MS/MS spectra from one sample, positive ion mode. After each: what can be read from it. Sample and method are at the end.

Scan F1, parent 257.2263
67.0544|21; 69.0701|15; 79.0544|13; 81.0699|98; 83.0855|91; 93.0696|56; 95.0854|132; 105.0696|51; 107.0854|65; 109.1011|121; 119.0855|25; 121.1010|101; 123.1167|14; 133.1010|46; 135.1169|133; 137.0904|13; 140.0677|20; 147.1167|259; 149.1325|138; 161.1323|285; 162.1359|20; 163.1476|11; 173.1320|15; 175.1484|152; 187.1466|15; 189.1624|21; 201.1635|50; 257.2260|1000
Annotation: Ion formula C19H29+; adduct and structure open. Retention 4.4 min.
Ranked candidates: 0.17 Androstane-3,17-diol, CC12CCC3C(CCC4CC(O)CCC43C)C1CCC2O as [M+H-2H2O]+ | 0.09 CC12CCCC1C1CC=C3CC(O)CCC3(C)C1CC2 as [M+H-H2O]+ | 0.09 CC12CCCC=C1CCC1C2CCC2(C)C(O)CCC12 as [M+H-H2O]+ | 0.65 not listed

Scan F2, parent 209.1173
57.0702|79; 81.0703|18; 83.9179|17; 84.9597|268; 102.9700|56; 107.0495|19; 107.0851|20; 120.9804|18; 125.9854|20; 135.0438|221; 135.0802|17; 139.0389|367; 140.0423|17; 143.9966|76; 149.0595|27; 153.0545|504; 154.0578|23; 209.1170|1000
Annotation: Ion formula C12H17O3+; adduct and structure open. Retention 4.5 min.
Ranked candidates for C12H16O3 [M+H]+: 0.11 1-(2,4-dihydroxyphenyl)-3-methylpentan-1-one, CCC(C)CC(=O)c1ccc(O)cc1O | 0.03 1-(2,4-dihydroxyphenyl)-3,3-dimethylbutan-1-one, CC(C)(C)CC(=O)c1ccc(O)cc1O | 0.86 not listed

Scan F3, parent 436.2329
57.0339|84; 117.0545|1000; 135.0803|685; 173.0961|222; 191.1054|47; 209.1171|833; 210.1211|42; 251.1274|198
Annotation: C23H34NO7+; most likely C23H30O7 as [M+NH4]+. No structure assigned. Retention 4.6 min.
Ranked candidates for C23H30O7 [M+NH4]+: 0.20 CC(=O)OCC(O)COc1ccc(C(C)(C)c2ccc(OCC(O)CO)cc2)cc1 (in silico) | 0.04 CC(=O)OC(CO)COc1ccc(C(C)(C)c2ccc(OCC(O)CO)cc2)cc1 (in silico) | 0.76 not listed

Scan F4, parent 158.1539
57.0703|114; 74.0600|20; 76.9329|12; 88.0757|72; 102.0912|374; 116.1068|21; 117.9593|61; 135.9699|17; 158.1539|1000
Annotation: C9H20NO+; most likely C9H19NO as [M+H]+. No structure assigned. Retention 4.6 min.

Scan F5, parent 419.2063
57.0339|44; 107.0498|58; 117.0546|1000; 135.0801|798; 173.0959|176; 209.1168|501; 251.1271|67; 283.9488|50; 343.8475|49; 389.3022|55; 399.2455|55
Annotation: C23H31O7+; most likely C23H30O7 as [M+H]+. No structure assigned. Retention 4.6 min.
Ranked candidates for C23H30O7 [M+H]+: 0.14 CC(=O)OCC(O)COc1ccc(C(C)(C)c2ccc(OCC(O)CO)cc2)cc1 (in silico) | 0.05 CC(=O)OC(CO)COc1ccc(C(C)(C)c2ccc(OCC(O)CO)cc2)cc1 (in silico) | 0.81 not listed

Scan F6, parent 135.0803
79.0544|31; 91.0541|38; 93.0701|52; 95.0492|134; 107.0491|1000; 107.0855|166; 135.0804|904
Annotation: Ion formula C9H11O+; adduct and structure open. Retention 4.6 min.

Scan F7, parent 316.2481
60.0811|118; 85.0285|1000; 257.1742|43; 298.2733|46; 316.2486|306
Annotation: Fragments are those of a acylcarnitine. Mass fits CAR 10:0, C17H33NO4, as [M+H]+. Retention 4.7 min.

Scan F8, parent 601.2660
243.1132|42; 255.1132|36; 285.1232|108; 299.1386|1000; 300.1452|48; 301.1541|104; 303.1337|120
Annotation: Ion formula C33H37N4O7+; adduct and structure open. Likely class: Tetrapyrroles and derivatives. Retention 4.8 min.

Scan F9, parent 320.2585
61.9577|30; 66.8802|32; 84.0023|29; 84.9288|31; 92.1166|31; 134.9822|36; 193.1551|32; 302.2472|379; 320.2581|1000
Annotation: Ion formula C20H34NO2+; adduct and structure open. Retention 4.8 min.

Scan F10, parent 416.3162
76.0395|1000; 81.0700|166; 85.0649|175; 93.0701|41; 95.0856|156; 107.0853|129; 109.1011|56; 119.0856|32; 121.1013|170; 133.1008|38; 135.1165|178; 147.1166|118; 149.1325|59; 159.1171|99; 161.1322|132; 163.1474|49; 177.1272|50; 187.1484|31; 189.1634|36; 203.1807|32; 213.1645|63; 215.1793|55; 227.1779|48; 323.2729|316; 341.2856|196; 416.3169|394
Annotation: Ion formula C26H42NO3+; adduct and structure open. Retention 4.9 min.

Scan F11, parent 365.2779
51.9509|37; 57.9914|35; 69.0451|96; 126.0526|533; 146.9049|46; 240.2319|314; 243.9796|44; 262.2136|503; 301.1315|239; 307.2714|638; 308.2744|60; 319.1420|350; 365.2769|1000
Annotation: [M+Na]+ of C19H38N2O3: Lauramidopropyl betaine, CCCCCCCCCCCC(=O)NCCC[N+](C)(C)CC(=O)[O-], or an isomer much like it. Retention 4.9 min.
Ranked candidates for C19H38N2O3 [M+Na]+: 0.90 Lauramidopropyl betaine, CCCCCCCCCCCC(=O)NCCC[N+](C)(C)CC(=O)[O-] | 0.10 not listed

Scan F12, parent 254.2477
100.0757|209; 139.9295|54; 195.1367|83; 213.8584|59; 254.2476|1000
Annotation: Ion formula C16H32NO+; adduct and structure open. Retention 5.1 min.

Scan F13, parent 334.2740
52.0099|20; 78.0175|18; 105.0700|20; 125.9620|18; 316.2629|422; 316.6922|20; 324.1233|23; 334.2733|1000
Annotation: Ion formula C21H36NO2+; adduct and structure open. Retention 5.2 min.
Ranked candidates for C21H35NO2 [M+H]+: 0.08 Preubetain H, CC(O)CCCCCCCC1CC(O)C(Cc2ccccc2)N1C | 0.04 CC(=O)N1CCC2C3CCC4CC(O)CCC4(C)C3CCC2(C)C1 | 0.04 CCC1CCC2C3C(O)CC4N(C)C(=O)CCC4(C)C3CCC12C | 0.03 CC1C2CC3C(CCC4C5(C)CCCC43CN(CCO)C5)(C2)C1O | 0.81 not listed

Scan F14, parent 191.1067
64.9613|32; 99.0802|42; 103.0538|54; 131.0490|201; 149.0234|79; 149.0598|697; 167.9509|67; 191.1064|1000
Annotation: Ion formula C12H15O2+; adduct and structure open. Retention 5.2 min.
Ranked candidates for C12H14O2 [M+H]+: 0.45 Propyl cinnamate, CCCOC(=O)C=Cc1ccccc1 | 0.20 Isopropyl cinnamate, CC(C)OC(=O)C=Cc1ccccc1 | 0.35 not listed

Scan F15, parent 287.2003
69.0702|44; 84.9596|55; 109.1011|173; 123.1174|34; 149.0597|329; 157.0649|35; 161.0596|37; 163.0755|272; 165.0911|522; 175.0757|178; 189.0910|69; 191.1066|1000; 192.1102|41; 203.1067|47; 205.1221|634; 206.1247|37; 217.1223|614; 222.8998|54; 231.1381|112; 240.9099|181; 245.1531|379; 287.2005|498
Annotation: Ion formula C19H27O2+; adduct and structure open. Likely class: Prenol lipids. Retention 5.2 min.

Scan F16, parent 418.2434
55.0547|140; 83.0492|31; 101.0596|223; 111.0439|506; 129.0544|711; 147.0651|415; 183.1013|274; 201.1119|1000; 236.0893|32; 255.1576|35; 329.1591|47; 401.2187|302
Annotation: Ion formula C20H36NO8+; adduct and structure open. Retention 5.4 min.

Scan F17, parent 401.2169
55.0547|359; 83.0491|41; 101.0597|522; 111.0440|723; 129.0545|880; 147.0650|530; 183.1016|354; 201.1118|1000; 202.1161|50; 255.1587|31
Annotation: Ion formula C20H33O8+; adduct and structure open. Retention 5.4 min.

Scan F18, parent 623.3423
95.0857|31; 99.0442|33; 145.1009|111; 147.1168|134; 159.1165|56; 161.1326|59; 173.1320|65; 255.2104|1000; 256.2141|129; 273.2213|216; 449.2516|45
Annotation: C33H51O11+; most likely C33H50O11 as [M+H]+. No structure assigned. Likely class: Steroids and steroid derivatives. Retention 5.4 min.
Ranked candidates for C33H50O11 [M+H]+: 0.14 CC1C2C(CC3C4CCC5CC(OC6OC(C(=O)O)C(O)C(O)C6O)CCC5(C)C4CCC32C)OC12CCC(C(=O)O)CO2 (in silico) | 0.86 not listed

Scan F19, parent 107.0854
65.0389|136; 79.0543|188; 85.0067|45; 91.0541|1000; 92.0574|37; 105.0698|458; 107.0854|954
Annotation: Ion formula C8H11+; adduct and structure open. Retention 5.5 min.

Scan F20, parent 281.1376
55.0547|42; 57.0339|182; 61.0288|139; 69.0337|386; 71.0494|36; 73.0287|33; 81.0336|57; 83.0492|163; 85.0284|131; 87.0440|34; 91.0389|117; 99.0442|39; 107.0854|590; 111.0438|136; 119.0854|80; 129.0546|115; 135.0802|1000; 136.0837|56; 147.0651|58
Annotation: Ion formula C15H21O5+; adduct and structure open. Retention 5.6 min.
Ranked candidates for C15H22O6 [M+H-H2O]+: 0.27 Cc1ccc(C2OC(CO)C(O)C(C(O)CO)O2)cc1C | 0.09 Cc1ccc(C2OCC(O)C(C(O)C(O)CO)O2)cc1C | 0.07 Cc1ccc(C2OCC(O)C(C(O)C(O)CO)O2)c(C)c1 | 0.57 not listed

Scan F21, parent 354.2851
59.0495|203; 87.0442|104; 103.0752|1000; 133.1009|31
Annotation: C17H40NO6+; most likely C17H36O6 as [M+NH4]+. No structure assigned. Likely class: Organooxygen compounds. Retention 5.7 min.
Ranked candidates for C17H36O6 [M+NH4]+: 0.42 CCCCOCCOCCOCOCCOCCOCCCC | 0.58 not listed

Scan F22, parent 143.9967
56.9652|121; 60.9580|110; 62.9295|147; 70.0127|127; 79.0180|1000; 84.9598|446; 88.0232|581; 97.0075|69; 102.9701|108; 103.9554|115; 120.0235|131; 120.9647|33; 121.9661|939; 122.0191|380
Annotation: No annotation. Retention 5.8 min.

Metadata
Species: Homo sapiens
Instrument: Q Exactive
Method: C18 positive mode Q Exactive
Clinical group: sleep deprivation
Extract: methanol-water (4:1)
Time: Visit1
Sampling clock time: 17:20
Material: blood plasma
Project: ONR Primary - Human-Plasma
MassIVE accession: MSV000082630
